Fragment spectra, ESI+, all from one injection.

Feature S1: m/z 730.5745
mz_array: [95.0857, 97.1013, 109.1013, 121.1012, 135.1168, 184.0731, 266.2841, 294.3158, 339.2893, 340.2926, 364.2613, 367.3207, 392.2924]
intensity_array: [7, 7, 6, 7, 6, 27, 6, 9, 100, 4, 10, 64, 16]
annotation: ["C7H11+", "C7H13+", "C8H13+", "C9H13+", "C10H15+", "C5H15NO4P+", "C18H36N+", "C20H40N+", "C21H39O3+", null, "C18H39NO4P+", "C23H43O3+", "C20H43NO4P+"]
The ion is C41H81NO7P+. Likely class: Glycerophospholipids. It comes off at 58.8 min.

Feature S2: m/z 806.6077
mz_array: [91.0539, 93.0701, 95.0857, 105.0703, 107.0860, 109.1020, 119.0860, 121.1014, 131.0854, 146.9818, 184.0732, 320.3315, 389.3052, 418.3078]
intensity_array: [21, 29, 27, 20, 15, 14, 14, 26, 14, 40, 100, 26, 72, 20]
annotation: ["C7H7+", "C7H9+", "C7H11+", "C8H9+", "C8H11+", "C8H13+", "C9H11+", "C9H13+", "C10H11+", null, "C5H15NO4P+", "C22H42N+", "C25H41O3+", "C22H45NO4P+"]
The ion is C47H85NO7P+. Likely class: Glycerophospholipids. It comes off at 59.0 min.

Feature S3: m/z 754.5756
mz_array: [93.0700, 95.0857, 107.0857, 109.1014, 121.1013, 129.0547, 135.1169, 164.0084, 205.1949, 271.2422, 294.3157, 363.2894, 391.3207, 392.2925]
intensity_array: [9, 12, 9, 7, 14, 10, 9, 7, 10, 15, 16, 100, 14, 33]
annotation: ["C7H9+", "C7H11+", "C8H11+", "C8H13+", "C9H13+", "C6H9O3+", "C10H15+", null, "C15H25+", "C20H31+", "C20H40N+", "C23H39O3+", "C25H43O3+", "C20H43NO4P+"]
The ion is C43H81NO7P+. It comes off at 59.1 min.

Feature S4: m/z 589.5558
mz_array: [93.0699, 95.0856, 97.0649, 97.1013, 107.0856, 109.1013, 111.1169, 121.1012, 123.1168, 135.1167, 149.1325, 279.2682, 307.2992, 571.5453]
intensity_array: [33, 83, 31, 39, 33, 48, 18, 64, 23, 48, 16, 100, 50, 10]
annotation: ["C7H9+", "C7H11+", "C6H9O+", "C7H13+", "C8H11+", "C8H13+", "C8H15+", "C9H13+", "C9H15+", "C10H15+", "C11H17+", "C19H35O+", "C21H39O+", "C39H71O2+"]
The ion is C39H73O3+. It comes off at 59.1 min.

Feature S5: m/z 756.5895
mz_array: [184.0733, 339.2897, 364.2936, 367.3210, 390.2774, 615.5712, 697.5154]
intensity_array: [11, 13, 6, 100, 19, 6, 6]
annotation: ["C5H15NO4P+", "C21H39O3+", null, "C23H43O3+", null, "C41H75O3+", "C40H74O7P+"]
The ion is C43H83NO7P+. Likely class: Glycerophospholipids. It comes off at 59.1 min.

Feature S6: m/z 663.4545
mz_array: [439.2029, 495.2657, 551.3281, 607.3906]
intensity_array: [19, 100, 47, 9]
annotation: ["C26H32O4P+", "C30H40O4P+", "C34H48O4P+", "C38H56O4P+"]
Putatively Tris(2,4-di-tert-butylphenyl)phosphate (C42H63O4P, [M+H]+): CC(C)(C)c1ccc(OP(=O)(Oc2ccc(C(C)(C)C)cc2C(C)(C)C)Oc2ccc(C(C)(C)C)cc2C(C)(C)C)c(C(C)(C)C)c1. It comes off at 59.2 min.

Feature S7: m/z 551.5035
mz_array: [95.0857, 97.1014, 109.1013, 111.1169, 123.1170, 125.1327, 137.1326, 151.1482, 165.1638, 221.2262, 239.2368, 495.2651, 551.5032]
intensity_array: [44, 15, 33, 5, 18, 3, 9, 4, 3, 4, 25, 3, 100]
annotation: ["C7H11+", "C7H13+", "C8H13+", "C8H15+", "C9H15+", "C9H17+", "C10H17+", "C11H19+", "C12H21+", "C16H29+", "C16H31O+", null, "C35H67O4+ precursor"]
The ion is C35H67O4+. It comes off at 59.3 min.

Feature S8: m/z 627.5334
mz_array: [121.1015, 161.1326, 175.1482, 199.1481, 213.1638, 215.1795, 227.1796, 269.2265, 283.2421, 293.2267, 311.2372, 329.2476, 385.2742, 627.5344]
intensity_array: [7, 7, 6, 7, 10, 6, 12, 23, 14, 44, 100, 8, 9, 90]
annotation: ["C9H13+", "C12H17+", "C13H19+", "C15H19+", "C16H21+", "C16H23+", "C17H23+", "C20H29+", "C21H31+", "C22H29+", "C22H31O+", "C22H33O2+", "C25H37O3+", "C41H71O4+ precursor"]
The ion is C41H71O4+. It comes off at 59.3 min.

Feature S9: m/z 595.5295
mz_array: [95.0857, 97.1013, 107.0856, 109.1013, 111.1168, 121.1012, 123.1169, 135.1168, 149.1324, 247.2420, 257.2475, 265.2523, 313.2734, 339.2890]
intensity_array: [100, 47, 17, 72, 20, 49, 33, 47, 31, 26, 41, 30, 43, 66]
annotation: ["C7H11+", "C7H13+", "C8H11+", "C8H13+", "C8H15+", "C9H13+", "C9H15+", "C10H15+", "C11H17+", "C18H31+", "C16H33O2+", "C18H33O+", "C19H37O3+", "C21H39O3+"]
Likely formula C37H70O5 ([M+H]+, ion C37H71O5+). It comes off at 59.8 min.

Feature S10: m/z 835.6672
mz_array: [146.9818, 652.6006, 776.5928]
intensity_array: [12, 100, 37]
annotation: ["C2H5NaO4P+", null, "C44H84NNaO6P+"]
[M+Na]+ of SM 42:2;O2, C47H93N2O6P. It comes off at 59.9 min.

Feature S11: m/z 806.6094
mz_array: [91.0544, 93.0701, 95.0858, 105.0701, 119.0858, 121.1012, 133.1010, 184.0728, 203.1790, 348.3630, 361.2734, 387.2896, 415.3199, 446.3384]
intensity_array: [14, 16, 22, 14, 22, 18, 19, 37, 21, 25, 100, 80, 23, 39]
annotation: ["C7H7+", "C7H9+", "C7H11+", "C8H9+", "C9H11+", "C9H13+", "C10H13+", "C5H15NO4P+", "C15H23+", "C24H46N+", "C23H37O3+", "C25H39O3+", "C27H43O3+", "C24H49NO4P+"]
The ion is C47H85NO7P+. Likely class: Glycerophospholipids. It comes off at 60.0 min.

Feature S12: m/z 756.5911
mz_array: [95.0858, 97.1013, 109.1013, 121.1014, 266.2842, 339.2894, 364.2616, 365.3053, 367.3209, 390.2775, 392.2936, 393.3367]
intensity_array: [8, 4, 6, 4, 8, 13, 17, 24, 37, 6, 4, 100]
annotation: ["C7H11+", "C7H13+", "C8H13+", "C9H13+", "C18H36N+", "C21H39O3+", "C18H39NO4P+", "C23H41O3+", "C23H43O3+", null, null, "C25H45O3+"]
The ion is C43H83NO7P+. It comes off at 60.1 min.

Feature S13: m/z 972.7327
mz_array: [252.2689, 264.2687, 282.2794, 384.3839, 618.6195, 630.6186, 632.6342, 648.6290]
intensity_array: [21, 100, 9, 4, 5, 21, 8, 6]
annotation: ["C17H34N+", "C18H34N+", "C18H36NO+", "C24H50NO2+", "C41H80NO2+", "C42H80NO2+", "C42H82NO2+", "C42H82NO3+"]
Likely formula C54H101NO13 ([M+H]+, ion C54H102NO13+). It comes off at 60.2 min.

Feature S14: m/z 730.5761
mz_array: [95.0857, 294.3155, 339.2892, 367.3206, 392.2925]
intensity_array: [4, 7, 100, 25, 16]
annotation: ["C7H11+", "C20H40N+", "C21H39O3+", "C23H43O3+", "C20H43NO4P+"]
The ion is C41H81NO7P+. It comes off at 60.8 min.

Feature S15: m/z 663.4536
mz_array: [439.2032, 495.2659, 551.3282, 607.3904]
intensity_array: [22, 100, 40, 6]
annotation: ["C26H32O4P+", "C30H40O4P+", "C34H48O4P+", "C38H56O4P+"]
[M+H]+ of Tris(2,4-di-tert-butylphenyl)phosphate (C42H63O4P); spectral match. CC(C)(C)c1ccc(OP(=O)(Oc2ccc(C(C)(C)C)cc2C(C)(C)C)Oc2ccc(C(C)(C)C)cc2C(C)(C)C)c(C(C)(C)C)c1. It comes off at 61.1 min.

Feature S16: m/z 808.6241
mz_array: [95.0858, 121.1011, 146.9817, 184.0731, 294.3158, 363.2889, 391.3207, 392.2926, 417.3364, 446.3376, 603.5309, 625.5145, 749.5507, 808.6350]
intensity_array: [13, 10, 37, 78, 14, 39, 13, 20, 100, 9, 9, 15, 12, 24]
annotation: ["C7H11+", "C9H13+", null, "C5H15NO4P+", "C20H40N+", "C23H39O3+", "C25H43O3+", "C20H43NO4P+", "C27H45O3+", "C24H49NO4P+", null, "C34H74O7P+", "C44H78O7P+", null]
The ion is C47H87NO7P+. Likely class: Glycerophospholipids. It comes off at 61.2 min.

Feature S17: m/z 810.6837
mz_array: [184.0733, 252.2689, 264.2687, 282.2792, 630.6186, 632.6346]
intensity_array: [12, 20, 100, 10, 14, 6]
annotation: [null, "C17H34N+", "C18H34N+", "C18H36NO+", "C42H80NO2+", "C42H82NO2+"]
HexCer 18:1;O2/24:1, C48H91NO8, [M+H]+; hexosylceramide by its class-specific fragments. It comes off at 61.4 min.

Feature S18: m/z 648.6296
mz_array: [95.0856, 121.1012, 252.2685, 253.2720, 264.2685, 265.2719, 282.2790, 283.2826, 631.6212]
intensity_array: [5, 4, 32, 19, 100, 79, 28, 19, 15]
annotation: ["C7H11+", "C9H13+", "C17H34N+", null, "C18H34N+", null, "C18H36NO+", null, null]
Level 3: Cer 18:1;O2/24:1 | C42H81NO3 | [M+H]+. Double-bond positions are not determined. It comes off at 61.4 min.

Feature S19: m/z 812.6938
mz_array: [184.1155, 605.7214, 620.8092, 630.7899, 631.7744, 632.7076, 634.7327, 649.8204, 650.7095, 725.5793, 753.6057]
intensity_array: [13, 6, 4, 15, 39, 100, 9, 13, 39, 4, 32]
No annotation. It comes off at 61.7 min.

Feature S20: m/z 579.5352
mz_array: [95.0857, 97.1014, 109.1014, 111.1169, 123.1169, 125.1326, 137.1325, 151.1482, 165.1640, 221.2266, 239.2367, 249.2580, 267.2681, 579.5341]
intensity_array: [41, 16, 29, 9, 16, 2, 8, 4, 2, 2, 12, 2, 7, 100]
annotation: ["C7H11+", "C7H13+", "C8H13+", "C8H15+", "C9H15+", "C9H17+", "C10H17+", "C11H19+", "C12H21+", "C16H29+", "C16H31O+", "C18H33+", "C18H35O+", "C37H71O4+ precursor"]
The ion is C37H71O4+. It comes off at 62.0 min.

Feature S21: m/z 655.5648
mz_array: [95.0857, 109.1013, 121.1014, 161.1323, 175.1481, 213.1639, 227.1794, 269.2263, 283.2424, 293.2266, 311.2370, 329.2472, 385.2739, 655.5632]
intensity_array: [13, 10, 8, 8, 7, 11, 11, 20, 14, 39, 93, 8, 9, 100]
annotation: ["C7H11+", "C8H13+", "C9H13+", "C12H17+", "C13H19+", "C16H21+", "C17H23+", "C20H29+", "C21H31+", "C22H29+", "C22H31O+", "C22H33O2+", "C25H37O3+", "C43H75O4+ precursor"]
The ion is C43H75O4+. It comes off at 62.1 min.

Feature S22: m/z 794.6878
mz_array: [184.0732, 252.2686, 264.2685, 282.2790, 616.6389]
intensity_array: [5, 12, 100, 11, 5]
annotation: [null, "C17H34N+", "C18H34N+", "C18H36NO+", "C42H82NO+"]
Likely formula C48H93NO8 ([M+H-H2O]+, ion C48H92NO7+). Likely class: Sphingolipids. It comes off at 62.3 min.

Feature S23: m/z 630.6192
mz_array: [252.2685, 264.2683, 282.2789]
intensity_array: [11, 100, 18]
annotation: ["C17H34N+", "C18H34N+", "C18H36NO+"]
Fragments are those of a ceramide. Mass fits Cer 18:1;O2/24:1, C42H81NO3, as [M+H-H2O]+. It comes off at 62.5 min.

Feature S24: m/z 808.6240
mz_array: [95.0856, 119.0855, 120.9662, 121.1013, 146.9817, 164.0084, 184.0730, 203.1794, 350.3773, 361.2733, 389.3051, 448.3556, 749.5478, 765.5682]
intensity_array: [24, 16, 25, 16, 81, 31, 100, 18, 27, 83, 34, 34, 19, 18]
annotation: ["C7H11+", "C9H11+", null, "C9H13+", null, null, "C5H15NO4P+", "C15H23+", "C24H48N+", "C23H37O3+", "C25H41O3+", "C24H51NO4P+", "C44H78O7P+", "C44H80NO7P+•"]
The ion is C47H87NO7P+. It comes off at 62.5 min.

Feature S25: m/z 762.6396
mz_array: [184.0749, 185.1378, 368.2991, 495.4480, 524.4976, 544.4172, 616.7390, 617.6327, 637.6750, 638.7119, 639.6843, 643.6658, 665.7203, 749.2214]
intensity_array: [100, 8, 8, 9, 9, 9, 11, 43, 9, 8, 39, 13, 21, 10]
annotation: ["C12H10NO+", null, null, null, null, null, null, null, null, null, null, null, null, null]
Lipid: PC O-35:0 (C43H88NO7P, [M+H]+). It comes off at 62.8 min.

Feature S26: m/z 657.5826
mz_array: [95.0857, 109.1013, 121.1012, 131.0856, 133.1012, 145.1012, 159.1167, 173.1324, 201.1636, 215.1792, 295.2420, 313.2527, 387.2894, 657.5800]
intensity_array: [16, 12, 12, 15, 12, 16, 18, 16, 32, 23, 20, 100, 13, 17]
annotation: ["C7H11+", "C8H13+", "C9H13+", "C10H11+", "C10H13+", "C11H13+", "C12H15+", "C13H17+", "C15H21+", "C16H23+", "C22H31+", "C22H33O+", "C25H39O3+", "C43H77O4+ precursor"]
The ion is C43H77O4+. It comes off at 62.8 min.

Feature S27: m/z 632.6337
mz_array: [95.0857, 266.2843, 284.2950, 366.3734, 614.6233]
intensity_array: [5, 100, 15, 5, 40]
annotation: ["C7H11+", "C18H36N+", "C18H38NO+", "C24H48NO+", "C42H80NO+"]
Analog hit: Cer 42:1;O2 | [M+H]+ | delta -18.0106 | -H2O. That gives C42H82NO2+. Reads as water lost: an anhydro form, or an in-source dehydration ion of the same compound. The scaffold is a hypothesis. It comes off at 63.0 min.

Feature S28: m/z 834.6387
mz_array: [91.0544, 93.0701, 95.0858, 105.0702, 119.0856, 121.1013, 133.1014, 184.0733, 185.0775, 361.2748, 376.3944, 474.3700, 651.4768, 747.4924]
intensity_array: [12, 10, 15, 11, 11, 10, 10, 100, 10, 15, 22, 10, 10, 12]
annotation: ["C7H7+", "C7H9+", "C7H11+", "C8H9+", "C9H11+", "C9H13+", "C10H13+", "C5H15NO4P+", null, "C23H37O3+", "C26H50N+", "C26H53NO4P+", "C38H68O6P+", null]
The ion is C49H89NO7P+. Likely class: Glycerophospholipids. It comes off at 63.3 min.

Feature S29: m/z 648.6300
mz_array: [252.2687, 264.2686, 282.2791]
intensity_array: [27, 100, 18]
annotation: ["C17H34N+", "C18H34N+", "C18H36NO+"]
ceramide; Cer 18:1;O2/24:1; C42H81NO3; [M+H]+. It comes off at 63.6 min.

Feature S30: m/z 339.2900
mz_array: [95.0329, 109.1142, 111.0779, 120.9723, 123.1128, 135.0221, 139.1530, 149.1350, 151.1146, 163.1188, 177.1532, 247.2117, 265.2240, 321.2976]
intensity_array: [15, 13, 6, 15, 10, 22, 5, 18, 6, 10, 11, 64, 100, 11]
Not annotated. It comes off at 64.5 min.

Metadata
Sample origin: Homo sapiens
Mass spectrometer: LTQ Orbitrap Velos
Run details: time: 12 h; method: lipidomics LC-MS/MS, positive mode, C18 column, LTQ Orbitrap Velos; extract: MPLEx chloroform/methanol, organic phase (lipids); material: cultured lung cells, lipid extract; strain: Calu-3; treatment: mock infection
Title: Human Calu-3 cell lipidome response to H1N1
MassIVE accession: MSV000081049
